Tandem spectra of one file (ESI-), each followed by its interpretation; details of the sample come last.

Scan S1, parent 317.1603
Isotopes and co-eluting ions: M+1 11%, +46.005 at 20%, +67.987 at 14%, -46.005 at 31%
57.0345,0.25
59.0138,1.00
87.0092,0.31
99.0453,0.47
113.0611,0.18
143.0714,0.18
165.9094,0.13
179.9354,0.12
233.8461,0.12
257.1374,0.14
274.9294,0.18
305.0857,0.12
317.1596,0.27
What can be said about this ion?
Composition C15H25O7-; not identified further. (p = 0.92). Retention time: 500 s. Collision energy 30.
Peaks:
- 57.0345: C3H5O-
- 59.0138: C2H3O2-
- 87.0092: C3H3O3-
- 99.0453: C5H7O2-
- 113.0611: C6H9O2-
- 143.0714: C7H11O3-
- 317.1596: C15H25O7- (precursor)

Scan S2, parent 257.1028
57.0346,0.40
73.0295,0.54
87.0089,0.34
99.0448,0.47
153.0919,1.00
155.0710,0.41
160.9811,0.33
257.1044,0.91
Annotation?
Composition C12H17O6-; not identified further. (p = 0.99). Retention time: 500 s. Collision energy 30.
Peaks:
- 57.0346: C3H5O-
- 73.0295: C3H5O2-
- 87.0089: C3H3O3-
- 99.0448: C5H7O2-
- 153.0919: C9H13O2-
- 155.0710: C8H11O3-
- 257.1044: C12H17O6- (precursor)

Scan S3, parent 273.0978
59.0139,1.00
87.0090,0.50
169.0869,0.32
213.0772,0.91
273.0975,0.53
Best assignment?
Composition C12H17O7-; not identified further. (p = 0.99). Retention time: 500 s. Collision energy 30.
Peaks:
- 59.0139: C2H3O2-
- 87.0090: C3H3O3-
- 169.0869: C9H13O3-
- 213.0772: C10H13O5- (loss of C2H4O2)
- 273.0975: C12H17O7- (precursor)

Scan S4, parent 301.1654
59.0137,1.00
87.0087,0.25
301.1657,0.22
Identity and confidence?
Composition C15H25O6-; not identified further. (p = 1.00). Retention time: 500 s. Collision energy 30.
Peaks:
- 59.0137: C2H3O2-
- 87.0087: C3H3O3-
- 301.1657: C15H25O6- (precursor)

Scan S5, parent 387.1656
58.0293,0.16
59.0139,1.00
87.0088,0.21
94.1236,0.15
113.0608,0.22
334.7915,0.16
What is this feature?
Composition C18H27O9-; not identified further. (p = 0.99). Retention time: 500 s. Collision energy 30.
Peaks:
- 59.0139: C2H3O2-
- 87.0088: C3H3O3-
- 113.0608: C6H9O2-

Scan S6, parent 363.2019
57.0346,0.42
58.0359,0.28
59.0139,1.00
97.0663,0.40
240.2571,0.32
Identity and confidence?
Composition C17H31O8-; not identified further. (p = 0.96). Retention time: 500 s. Collision energy 30.
Peaks:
- 57.0346: C3H5O-
- 59.0139: C2H3O2-
- 97.0663: C6H9O-

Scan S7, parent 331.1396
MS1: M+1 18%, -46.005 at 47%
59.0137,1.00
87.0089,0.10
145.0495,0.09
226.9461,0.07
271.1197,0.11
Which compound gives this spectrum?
Composition C15H23O8-; not identified further. (p = 0.99). Retention time: 501 s. Collision energy 30.
Peaks:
- 59.0137: C2H3O2-
- 87.0089: C3H3O3-

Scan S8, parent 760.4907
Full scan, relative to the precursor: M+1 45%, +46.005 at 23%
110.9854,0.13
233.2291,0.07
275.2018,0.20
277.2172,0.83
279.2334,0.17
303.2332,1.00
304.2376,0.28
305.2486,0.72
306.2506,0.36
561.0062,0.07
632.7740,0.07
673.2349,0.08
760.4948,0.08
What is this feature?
Likely formula C43H72NO8P ([M-H]-, ion C43H71NO8P-). (p = 0.94). Retention time: 501 s. Collision energy 30.
Peaks:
- 110.9854: CH4O4P-
- 275.2018: C18H27O2-
- 277.2172: C18H29O2-
- 279.2334: C18H31O2-
- 303.2332: C20H31O2-
- 305.2486: C20H33O2-
- 760.4948: C43H71NO8P- (precursor)

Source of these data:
Organism: Caenorhabditis elegans
Acquired on: Thermo Orbitrap ID-X Tribrid
Material: whole worms (day 1 adults)
Medium: NGM plates with OP50, 51 mM NaCl
Time: day 1 adult
Method: negative mode lipidomics, C18
Genotype: wild type
Sample: sample source: C.Elegans tissue
Project: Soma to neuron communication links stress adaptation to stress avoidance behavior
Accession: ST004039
